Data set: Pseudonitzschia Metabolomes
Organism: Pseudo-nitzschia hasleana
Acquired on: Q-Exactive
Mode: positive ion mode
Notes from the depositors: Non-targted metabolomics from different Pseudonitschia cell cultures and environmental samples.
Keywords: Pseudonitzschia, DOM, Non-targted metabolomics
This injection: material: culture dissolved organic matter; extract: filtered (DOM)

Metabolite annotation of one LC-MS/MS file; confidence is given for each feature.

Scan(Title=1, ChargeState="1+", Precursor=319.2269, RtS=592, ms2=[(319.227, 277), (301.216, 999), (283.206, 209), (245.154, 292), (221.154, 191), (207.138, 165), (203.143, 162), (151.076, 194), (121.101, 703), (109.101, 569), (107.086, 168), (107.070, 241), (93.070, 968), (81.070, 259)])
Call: Ion formula C20H31O3+; adduct and structure open.
Peak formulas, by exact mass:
81.070 C6H9+
93.070 C7H9+
107.070 C4H11O3+
107.086 C8H11+
109.101 C8H13+
121.101 C9H13+
151.076 C9H11O2+
203.143 C14H19O+
207.138 C13H19O2+
221.154 C14H21O2+ (C6H10O lost)
245.154 C16H21O2+ (C4H10O lost)
283.206 C20H27O+ (2 H2O lost)
301.216 C20H29O2+ (H2O lost)
319.227 C20H31O3+ precursor

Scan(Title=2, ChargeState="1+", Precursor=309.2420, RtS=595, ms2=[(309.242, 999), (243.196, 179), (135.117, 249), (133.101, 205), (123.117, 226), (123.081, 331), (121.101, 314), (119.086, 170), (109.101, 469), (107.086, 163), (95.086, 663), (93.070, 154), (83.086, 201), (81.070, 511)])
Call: Ion formula C19H33O3+; adduct and structure open.
Peak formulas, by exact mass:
81.070 C6H9+
83.086 C6H11+
93.070 C7H9+
95.086 C7H11+
107.086 C8H11+
109.101 C8H13+
119.086 C9H11+
121.101 C9H13+
123.081 C8H11O+
123.117 C9H15+
133.101 C10H13+
135.117 C10H15+
243.196 C14H27O3+ (C5H6 lost)
309.242 C19H33O3+ precursor

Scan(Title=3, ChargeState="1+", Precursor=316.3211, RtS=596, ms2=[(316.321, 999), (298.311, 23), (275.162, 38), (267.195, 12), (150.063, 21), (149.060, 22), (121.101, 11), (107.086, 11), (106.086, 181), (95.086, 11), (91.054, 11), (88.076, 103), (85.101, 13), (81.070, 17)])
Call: Ion formula C19H42NO2+; adduct and structure open.
Peak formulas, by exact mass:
81.070 C6H9+
85.101 C6H13+
95.086 C7H11+
107.086 C8H11+
121.101 C9H13+
298.311 C19H40NO+ (H2O lost)
316.321 C19H42NO2+ precursor

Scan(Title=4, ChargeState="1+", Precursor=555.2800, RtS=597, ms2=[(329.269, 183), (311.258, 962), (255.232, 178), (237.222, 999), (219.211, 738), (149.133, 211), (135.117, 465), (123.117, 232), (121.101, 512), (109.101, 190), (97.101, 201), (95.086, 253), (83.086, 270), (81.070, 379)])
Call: The ion is best explained as C28H43O11+.
Peak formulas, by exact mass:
81.070 C6H9+
83.086 C6H11+
95.086 C7H11+
97.101 C7H13+
109.101 C8H13+
121.101 C9H13+
123.117 C9H15+
135.117 C10H15+
149.133 C11H17+
219.211 C16H27+
237.222 C16H29O+
255.232 C16H31O2+
311.258 C19H35O3+
329.269 C19H37O4+

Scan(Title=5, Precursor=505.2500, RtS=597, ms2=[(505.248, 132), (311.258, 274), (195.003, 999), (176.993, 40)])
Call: No annotation.

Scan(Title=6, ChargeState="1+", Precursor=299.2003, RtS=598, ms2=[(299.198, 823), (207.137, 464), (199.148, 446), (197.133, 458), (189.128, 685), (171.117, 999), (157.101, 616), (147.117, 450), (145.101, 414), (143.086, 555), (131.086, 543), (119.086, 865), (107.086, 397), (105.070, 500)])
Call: Unassigned.

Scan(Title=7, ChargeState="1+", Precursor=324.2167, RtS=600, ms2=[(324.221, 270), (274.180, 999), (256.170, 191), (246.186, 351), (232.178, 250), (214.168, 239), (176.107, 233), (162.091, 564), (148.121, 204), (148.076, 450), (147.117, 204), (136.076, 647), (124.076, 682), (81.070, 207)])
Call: Ion C18H30NO4+, likely [M+H]+ of C18H29NO4; structure open.
Peak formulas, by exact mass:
81.070 C6H9+
124.076 C7H10NO+
136.076 C8H10NO+
147.117 C11H15+
148.076 C9H10NO+
162.091 C10H12NO+
176.107 C11H14NO+
246.186 C16H24NO+ (C2H6O3 lost)
256.170 C17H22NO+ (CH8O3 lost)
274.180 C17H24NO2+ (CH6O2 lost)
324.221 C18H30NO4+ precursor

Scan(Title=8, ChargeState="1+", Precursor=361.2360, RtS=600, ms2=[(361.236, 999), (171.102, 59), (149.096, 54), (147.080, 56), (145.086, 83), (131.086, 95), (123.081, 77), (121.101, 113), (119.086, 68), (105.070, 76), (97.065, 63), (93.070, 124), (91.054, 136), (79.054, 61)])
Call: Ion formula C22H33O4+; adduct and structure open.
Peak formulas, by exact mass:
79.054 C6H7+
91.054 C7H7+
93.070 C7H9+
97.065 C6H9O+
105.070 C8H9+
119.086 C9H11+
121.101 C9H13+
123.081 C8H11O+
131.086 C10H11+
145.086 C7H13O3+
147.080 C10H11O+
149.096 C10H13O+
171.102 C9H15O3+
361.236 C22H33O4+ precursor

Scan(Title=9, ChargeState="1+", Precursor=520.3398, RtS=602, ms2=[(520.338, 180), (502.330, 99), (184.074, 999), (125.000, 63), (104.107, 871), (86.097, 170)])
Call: lysophosphatidylcholine; LPC 18:2; C26H50NO7P; [M+H]+.
Peak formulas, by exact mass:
86.097 C5H12N+
104.107 C5H14NO+
125.000 C2H6O4P+
184.074 C5H15NO4P+
502.330 C26H49NO6P+ (H2O lost)
520.338 C26H51NO7P+ precursor

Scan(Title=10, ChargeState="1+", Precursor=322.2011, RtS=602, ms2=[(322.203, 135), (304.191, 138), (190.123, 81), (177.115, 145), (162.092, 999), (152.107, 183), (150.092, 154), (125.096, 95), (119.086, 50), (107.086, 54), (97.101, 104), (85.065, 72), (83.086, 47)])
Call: Ion formula C18H28NO4+; adduct and structure open.
Peak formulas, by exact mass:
83.086 C6H11+
85.065 C5H9O+
97.101 C7H13+
107.086 C8H11+
119.086 C9H11+
125.096 C8H13O+
150.092 C9H12NO+
152.107 C9H14NO+
162.092 C10H12NO+
177.115 C11H15NO+•
190.123 C12H16NO+
304.191 C18H26NO3+ (H2O lost)
322.203 C18H28NO4+ precursor

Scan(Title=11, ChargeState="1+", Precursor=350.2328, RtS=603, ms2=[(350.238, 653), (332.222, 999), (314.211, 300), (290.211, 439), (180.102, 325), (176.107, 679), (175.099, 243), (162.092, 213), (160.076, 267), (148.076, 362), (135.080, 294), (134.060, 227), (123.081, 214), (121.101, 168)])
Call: Not annotated.

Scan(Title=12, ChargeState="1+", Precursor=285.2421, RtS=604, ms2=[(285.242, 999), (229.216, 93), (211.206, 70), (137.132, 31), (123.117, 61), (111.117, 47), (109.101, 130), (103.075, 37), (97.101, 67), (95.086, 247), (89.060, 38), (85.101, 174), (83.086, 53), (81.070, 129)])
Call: Ion formula C17H33O3+; adduct and structure open.
Peak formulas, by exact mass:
81.070 C6H9+
83.086 C6H11+
85.101 C6H13+
95.086 C7H11+
97.101 C7H13+
103.075 C5H11O2+
109.101 C8H13+
111.117 C8H15+
123.117 C9H15+
137.132 C10H17+
211.206 C14H27O+ (C3H6O2 lost)
229.216 C14H29O2+ (C3H4O lost)
285.242 C17H33O3+ precursor
